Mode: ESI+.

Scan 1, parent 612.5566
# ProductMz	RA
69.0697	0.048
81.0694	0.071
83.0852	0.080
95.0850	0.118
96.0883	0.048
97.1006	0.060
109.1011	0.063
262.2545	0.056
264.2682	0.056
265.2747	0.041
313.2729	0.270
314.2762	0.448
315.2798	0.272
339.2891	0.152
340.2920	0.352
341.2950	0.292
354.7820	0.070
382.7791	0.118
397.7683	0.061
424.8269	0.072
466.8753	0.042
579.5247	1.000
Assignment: diacylglycerol; DG 16:0_18:1; C37H70O5; [M+NH4]+. Eluted at 1818 s.
Fragment ions: 339.2891 C21H39O3+; 313.2729 C19H37O3+; 264.2682 C18H34N+; 109.1011 C8H13+; 97.1006 C7H13+; 95.0850 C7H11+; 83.0852 C6H11+; 81.0694 C6H9+; 69.0697 C5H9+

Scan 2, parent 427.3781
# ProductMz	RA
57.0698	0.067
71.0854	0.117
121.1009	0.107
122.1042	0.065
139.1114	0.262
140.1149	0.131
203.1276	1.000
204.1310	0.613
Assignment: Ion C26H51O4+, likely [M+H]+ of C26H50O4; structure open. Eluted at 1818 s.
Ranked candidates for C26H50O4 [M+H]+: bis (2ethylhexyl) sebacate, CCCCC(CC)COC(=O)CCCCCCCCC(=O)OCC(CC)CCCC (30%); Dioctyl sebacate, CCCCCCCCOC(=O)CCCCCCCCC(=O)OCCCCCCCC (18%); bis(6-methylheptyl) decanedioate, CC(C)CCCCCOC(=O)CCCCCCCCC(=O)OCCCCCC(C)C (5%); bis(2-ethylhexyl) 2-ethyloctanedioate, CCCCC(CC)COC(=O)CCCCCC(CC)C(=O)OCC(CC)CCCC (4%); none of these (43%)
Fragment ions: 203.1276 C10H19O4+; 139.1114 C9H15O+; 121.1009 C9H13+; 71.0854 C5H11+; 57.0698 C4H9+

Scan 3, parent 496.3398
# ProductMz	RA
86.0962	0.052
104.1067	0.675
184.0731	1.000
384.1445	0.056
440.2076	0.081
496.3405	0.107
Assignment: Level 3: LPC 16:0 | C24H50NO7P | [M+H]+. Eluted at 1822 s.
Fragment ions: 496.3405 precursor; 184.0731 C5H15NO4P+; 104.1067 C5H14NO+; 86.0962 C5H12N+

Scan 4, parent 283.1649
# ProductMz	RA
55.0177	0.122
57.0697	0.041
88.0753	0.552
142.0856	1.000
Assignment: Best ion formula, uncertain: C14H23N2O4+. Eluted at 1824 s.
Fragment ions: 142.0856 C7H12NO2+; 88.0753 C4H10NO+; 57.0697 C4H9+; 55.0177 C3H3O+

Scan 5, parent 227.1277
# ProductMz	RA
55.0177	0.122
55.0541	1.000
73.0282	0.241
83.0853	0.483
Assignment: Ion C12H19O4+, likely [M+H]+ of C12H18O4; structure open. Eluted at 1825 s.
Ranked candidates for C12H18O4 [M+H]+: 1,6-Bis(acryloyloxy)hexane, C=CC(=O)OCCCCCCOC(=O)C=C (49%); (3-methyl-5-prop-2-enoyloxypentyl) prop-2-enoate, C=CC(=O)OCCC(C)CCOC(=O)C=C (7%); 2-prop-2-enoyloxyhexyl prop-2-enoate, C=CC(=O)OCC(CCCC)OC(=O)C=C (4%); 5-prop-2-enoyloxyhexyl prop-2-enoate, C=CC(=O)OCCCCC(C)OC(=O)C=C (4%); none of these (36%)
Fragment ions: 83.0853 C6H11+; 73.0282 C3H5O2+; 55.0541 C4H7+; 55.0177 C3H3O+

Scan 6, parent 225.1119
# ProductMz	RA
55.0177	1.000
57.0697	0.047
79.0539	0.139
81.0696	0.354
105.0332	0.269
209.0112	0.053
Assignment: Ion C12H17O4+, likely [M+H]+ of C12H16O4; structure open. Eluted at 1826 s.
Ranked candidates for C12H16O4 [M+H]+: (2-prop-2-enoyloxycyclohexyl) prop-2-enoate, C=CC(=O)OC1CCCCC1OC(=O)C=C (10%); (4-prop-2-enoyloxycyclohexyl) prop-2-enoate, C=CC(=O)OC1CCC(OC(=O)C=C)CC1 (8%); (3-prop-2-enoyloxycyclohexyl) prop-2-enoate, C=CC(=O)OC1CCCC(OC(=O)C=C)C1 (3%); none of these (79%)
Fragment ions: 105.0332 C7H5O+; 81.0696 C6H9+; 79.0539 C6H7+; 57.0697 C4H9+; 55.0177 C3H3O+

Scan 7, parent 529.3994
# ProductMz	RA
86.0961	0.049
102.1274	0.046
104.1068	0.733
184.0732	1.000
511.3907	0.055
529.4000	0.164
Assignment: The ion is best explained as C32H53N2O4+. Eluted at 1827 s.
Fragment ions: 529.4000 precursor; 184.0732 C9H12O4+•; 104.1068 C5H14NO+; 102.1274 C6H16N+; 86.0961 C5H12N+

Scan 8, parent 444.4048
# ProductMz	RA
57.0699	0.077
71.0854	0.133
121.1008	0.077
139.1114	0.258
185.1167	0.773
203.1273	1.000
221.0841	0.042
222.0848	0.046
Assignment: Ion C26H54NO4+, likely [M+NH4]+ of C26H50O4; structure open. Eluted at 1828 s.
Ranked candidates for C26H50O4 [M+NH4]+: bis (2ethylhexyl) sebacate, CCCCC(CC)COC(=O)CCCCCCCCC(=O)OCC(CC)CCCC (22%); Dioctyl sebacate, CCCCCCCCOC(=O)CCCCCCCCC(=O)OCCCCCCCC (8%); none of these (70%)
Fragment ions: 203.1273 C10H19O4+; 185.1167 C10H17O3+; 139.1114 C9H15O+; 121.1008 C9H13+; 71.0854 C5H11+; 57.0699 C4H9+

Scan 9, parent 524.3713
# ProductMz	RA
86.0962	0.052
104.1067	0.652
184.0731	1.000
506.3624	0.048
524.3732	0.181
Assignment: lysophosphatidylcholine; LPC 18:0; C26H54NO7P; [M+H]+. Eluted at 1828 s.
Fragment ions: 524.3732 precursor; 184.0731 C5H15NO4P+; 104.1067 C5H14NO+; 86.0962 C5H12N+

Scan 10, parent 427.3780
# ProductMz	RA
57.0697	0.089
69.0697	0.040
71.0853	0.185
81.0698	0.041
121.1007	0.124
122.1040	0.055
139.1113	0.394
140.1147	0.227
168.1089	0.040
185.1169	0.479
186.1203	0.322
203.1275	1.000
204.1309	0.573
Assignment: Ion C26H51O4+, likely [M+H]+ of C26H50O4; structure open. Likely class: Fatty Acyls. Eluted at 1830 s.
Ranked candidates for C26H50O4 [M+H]+: bis (2ethylhexyl) sebacate, CCCCC(CC)COC(=O)CCCCCCCCC(=O)OCC(CC)CCCC (10%); Dioctyl sebacate, CCCCCCCCOC(=O)CCCCCCCCC(=O)OCCCCCCCC (10%); bis(6-methylheptyl) decanedioate, CC(C)CCCCCOC(=O)CCCCCCCCC(=O)OCCCCCC(C)C (3%); none of these (77%)
Fragment ions: 203.1275 C10H19O4+; 185.1169 C10H17O3+; 139.1113 C9H15O+; 121.1007 C9H13+; 81.0698 C6H9+; 71.0853 C5H11+; 69.0697 C5H9+; 57.0697 C4H9+

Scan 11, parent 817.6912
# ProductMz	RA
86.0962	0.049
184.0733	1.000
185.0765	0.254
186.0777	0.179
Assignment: Unknown. Eluted at 1830 s.

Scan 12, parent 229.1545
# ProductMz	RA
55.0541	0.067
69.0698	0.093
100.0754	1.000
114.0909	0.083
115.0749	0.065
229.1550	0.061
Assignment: Best ion formula, uncertain: C11H21N2O3+. Eluted at 1830 s.
Fragment ions: 229.1550 precursor; 115.0749 C6H11O2+; 114.0909 C6H12NO+; 100.0754 C5H10NO+; 69.0698 C5H9+; 55.0541 C4H7+

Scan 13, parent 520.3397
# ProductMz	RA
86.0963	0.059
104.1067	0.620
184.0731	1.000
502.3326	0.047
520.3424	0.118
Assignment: Fragments are those of a lysophosphatidylcholine. Mass fits LPC 18:2, C26H50NO7P, as [M+H]+. Eluted at 1833 s.
Fragment ions: 520.3424 precursor; 184.0731 C5H15NO4P+; 104.1067 C5H14NO+; 86.0963 C5H12N+

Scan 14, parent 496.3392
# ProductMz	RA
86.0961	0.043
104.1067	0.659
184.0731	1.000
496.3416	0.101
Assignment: LPC 16:0, C24H50NO7P, [M+H]+; lysophosphatidylcholine by its class-specific fragments. Eluted at 1833 s.
Fragment ions: 496.3416 precursor; 184.0731 C5H15NO4P+; 104.1067 C5H14NO+; 86.0961 C5H12N+

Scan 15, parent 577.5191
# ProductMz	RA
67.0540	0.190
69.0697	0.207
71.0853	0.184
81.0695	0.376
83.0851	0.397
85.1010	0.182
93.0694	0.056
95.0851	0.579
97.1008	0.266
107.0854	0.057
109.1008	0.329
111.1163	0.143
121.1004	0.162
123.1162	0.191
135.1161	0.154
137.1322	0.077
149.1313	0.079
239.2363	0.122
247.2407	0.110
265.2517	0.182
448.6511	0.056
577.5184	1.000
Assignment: Ion C37H69O4+, likely [M+H-H2O]+ of C37H70O5; structure open. Likely class: Glycerolipids. Eluted at 1835 s.
Fragment ions: 577.5184 precursor; 265.2517 C18H33O+; 247.2407 C18H31+; 239.2363 C16H31O+; 149.1313 C11H17+; 137.1322 C10H17+; 135.1161 C10H15+; 123.1162 C9H15+; 121.1004 C9H13+; 111.1163 C8H15+; 109.1008 C8H13+; 107.0854 C8H11+; 97.1008 C7H13+; 95.0851 C7H11+; 93.0694 C7H9+; 85.1010 C6H13+; 83.0851 C6H11+; 81.0695 C6H9+; 71.0853 C5H11+; 69.0697 C5H9+; 67.0540 C5H7+

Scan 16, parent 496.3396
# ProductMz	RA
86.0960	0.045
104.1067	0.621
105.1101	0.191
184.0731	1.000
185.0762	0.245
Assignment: LPC 16:0, C24H50NO7P, [M+H]+; lysophosphatidylcholine by its class-specific fragments. Eluted at 1835 s.
Fragment ions: 184.0731 C5H15NO4P+; 104.1067 C5H14NO+; 86.0960 C5H12N+

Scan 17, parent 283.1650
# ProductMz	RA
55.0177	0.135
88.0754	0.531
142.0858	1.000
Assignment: Best ion formula, uncertain: C14H23N2O4+. Eluted at 1836 s.
Fragment ions: 142.0858 C7H12NO2+; 88.0754 C4H10NO+; 55.0177 C3H3O+

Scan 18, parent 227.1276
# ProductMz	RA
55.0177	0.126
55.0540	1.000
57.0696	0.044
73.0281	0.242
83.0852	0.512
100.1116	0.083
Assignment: Ion C12H19O4+, likely [M+H]+ of C12H18O4; structure open. Eluted at 1837 s.
Ranked candidates for C12H18O4 [M+H]+: 1,6-Bis(acryloyloxy)hexane, C=CC(=O)OCCCCCCOC(=O)C=C (49%); (3-methyl-5-prop-2-enoyloxypentyl) prop-2-enoate, C=CC(=O)OCCC(C)CCOC(=O)C=C (7%); 2-prop-2-enoyloxyhexyl prop-2-enoate, C=CC(=O)OCC(CCCC)OC(=O)C=C (4%); 5-prop-2-enoyloxyhexyl prop-2-enoate, C=CC(=O)OCCCCC(C)OC(=O)C=C (4%); none of these (36%)
Fragment ions: 83.0852 C6H11+; 73.0281 C3H5O2+; 57.0696 C4H9+; 55.0540 C4H7+; 55.0177 C3H3O+

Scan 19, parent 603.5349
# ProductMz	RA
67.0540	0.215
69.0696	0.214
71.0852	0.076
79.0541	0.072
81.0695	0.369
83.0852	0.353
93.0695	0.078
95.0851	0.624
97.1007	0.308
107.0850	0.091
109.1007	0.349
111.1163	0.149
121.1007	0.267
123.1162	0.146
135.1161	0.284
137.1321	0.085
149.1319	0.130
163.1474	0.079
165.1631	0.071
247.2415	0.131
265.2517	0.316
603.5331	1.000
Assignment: Ion C39H71O4+, likely [M+H-H2O]+ of C39H72O5; structure open. Likely class: Glycerolipids. Eluted at 1837 s.
Fragment ions: 603.5331 precursor; 265.2517 C18H33O+; 247.2415 C18H31+; 165.1631 C12H21+; 163.1474 C12H19+; 149.1319 C11H17+; 137.1321 C10H17+; 135.1161 C10H15+; 123.1162 C9H15+; 121.1007 C9H13+; 111.1163 C8H15+; 109.1007 C8H13+; 107.0850 C8H11+; 97.1007 C7H13+; 95.0851 C7H11+; 93.0695 C7H9+; 83.0852 C6H11+; 81.0695 C6H9+; 79.0541 C6H7+; 71.0852 C5H11+; 69.0696 C5H9+; 67.0540 C5H7+

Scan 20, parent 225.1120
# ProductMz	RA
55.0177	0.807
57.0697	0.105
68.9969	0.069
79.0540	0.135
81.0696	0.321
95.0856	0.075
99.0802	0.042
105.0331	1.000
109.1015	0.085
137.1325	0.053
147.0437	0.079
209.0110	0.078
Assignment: Ion C12H17O4+, likely [M+H]+ of C12H16O4; structure open. Eluted at 1838 s.
Ranked candidates for C12H16O4 [M+H]+: (2-prop-2-enoyloxycyclohexyl) prop-2-enoate, C=CC(=O)OC1CCCCC1OC(=O)C=C (10%); (4-prop-2-enoyloxycyclohexyl) prop-2-enoate, C=CC(=O)OC1CCC(OC(=O)C=C)CC1 (8%); (3-prop-2-enoyloxycyclohexyl) prop-2-enoate, C=CC(=O)OC1CCCC(OC(=O)C=C)C1 (3%); none of these (79%)
Fragment ions: 147.0437 C9H7O2+ (C3H10O2 lost); 137.1325 C10H17+ (C2O4 lost); 109.1015 C8H13+; 105.0331 C7H5O+; 99.0802 C6H11O+; 95.0856 C7H11+; 81.0696 C6H9+; 79.0540 C6H7+; 68.9969 C3HO2+; 57.0697 C4H9+; 55.0177 C3H3O+

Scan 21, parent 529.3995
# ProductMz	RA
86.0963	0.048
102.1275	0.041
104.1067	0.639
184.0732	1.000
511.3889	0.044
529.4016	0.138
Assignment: Formula only (level 4): ion C32H53N2O4+; adduct uncertain. Eluted at 1838 s.
Fragment ions: 529.4016 precursor; 511.3889 C32H51N2O3+ (H2O lost); 184.0732 C9H12O4+•; 104.1067 C5H14NO+; 102.1275 C6H16N+; 86.0963 C5H12N+

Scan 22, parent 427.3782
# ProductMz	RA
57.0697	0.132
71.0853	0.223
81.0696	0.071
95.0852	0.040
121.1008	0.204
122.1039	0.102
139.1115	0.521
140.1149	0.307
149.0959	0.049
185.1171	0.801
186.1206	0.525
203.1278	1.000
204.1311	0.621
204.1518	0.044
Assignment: Ion C26H51O4+, likely [M+H]+ of C26H50O4; structure open. Likely class: Fatty Acyls. Eluted at 1840 s.
Ranked candidates for C26H50O4 [M+H]+: bis (2ethylhexyl) sebacate, CCCCC(CC)COC(=O)CCCCCCCCC(=O)OCC(CC)CCCC (10%); Dioctyl sebacate, CCCCCCCCOC(=O)CCCCCCCCC(=O)OCCCCCCCC (10%); bis(6-methylheptyl) decanedioate, CC(C)CCCCCOC(=O)CCCCCCCCC(=O)OCCCCCC(C)C (3%); none of these (77%)
Fragment ions: 203.1278 C10H19O4+; 185.1171 C10H17O3+; 149.0959 C10H13O+; 139.1115 C9H15O+; 121.1008 C9H13+; 95.0852 C7H11+; 81.0696 C6H9+; 71.0853 C5H11+; 57.0697 C4H9+

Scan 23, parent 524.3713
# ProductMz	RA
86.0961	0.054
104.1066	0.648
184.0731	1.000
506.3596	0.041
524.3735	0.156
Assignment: lysophosphatidylcholine; LPC 18:0; C26H54NO7P; [M+H]+. Branching and the place of the chain on the backbone are not determined. Eluted at 1840 s.
Fragment ions: 524.3735 precursor; 506.3596 C26H53NO6P+ (H2O lost); 184.0731 C5H15NO4P+; 104.1066 C5H14NO+; 86.0961 C5H12N+

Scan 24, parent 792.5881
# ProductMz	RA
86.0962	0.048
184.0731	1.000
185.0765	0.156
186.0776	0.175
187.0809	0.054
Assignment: Lipid: PC O-38:6 (C46H82NO7P, [M+H]+). Eluted at 1841 s.
Fragment ions: 184.0731 C5H15NO4P+; 86.0962 C5H12N+

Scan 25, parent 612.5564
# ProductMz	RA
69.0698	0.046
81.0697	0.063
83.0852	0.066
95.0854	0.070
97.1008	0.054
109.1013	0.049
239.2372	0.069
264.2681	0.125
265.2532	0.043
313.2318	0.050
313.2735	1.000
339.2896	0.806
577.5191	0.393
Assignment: Head-group and chain ions give diacylglycerol: DG 16:0_18:1, C37H70O5, [M+NH4]+. Eluted at 1841 s.
Fragment ions: 577.5191 C37H69O4+ (H2O + NH3 lost); 339.2896 C21H39O3+; 313.2735 C19H37O3+; 264.2681 C18H34N+; 239.2372 C16H31O+; 109.1013 C8H13+; 97.1008 C7H13+; 95.0854 C7H11+; 83.0852 C6H11+; 81.0697 C6H9+; 69.0698 C5H9+

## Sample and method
Species: Homo sapiens
Instrument: Orbitrap Eclipse
Preparation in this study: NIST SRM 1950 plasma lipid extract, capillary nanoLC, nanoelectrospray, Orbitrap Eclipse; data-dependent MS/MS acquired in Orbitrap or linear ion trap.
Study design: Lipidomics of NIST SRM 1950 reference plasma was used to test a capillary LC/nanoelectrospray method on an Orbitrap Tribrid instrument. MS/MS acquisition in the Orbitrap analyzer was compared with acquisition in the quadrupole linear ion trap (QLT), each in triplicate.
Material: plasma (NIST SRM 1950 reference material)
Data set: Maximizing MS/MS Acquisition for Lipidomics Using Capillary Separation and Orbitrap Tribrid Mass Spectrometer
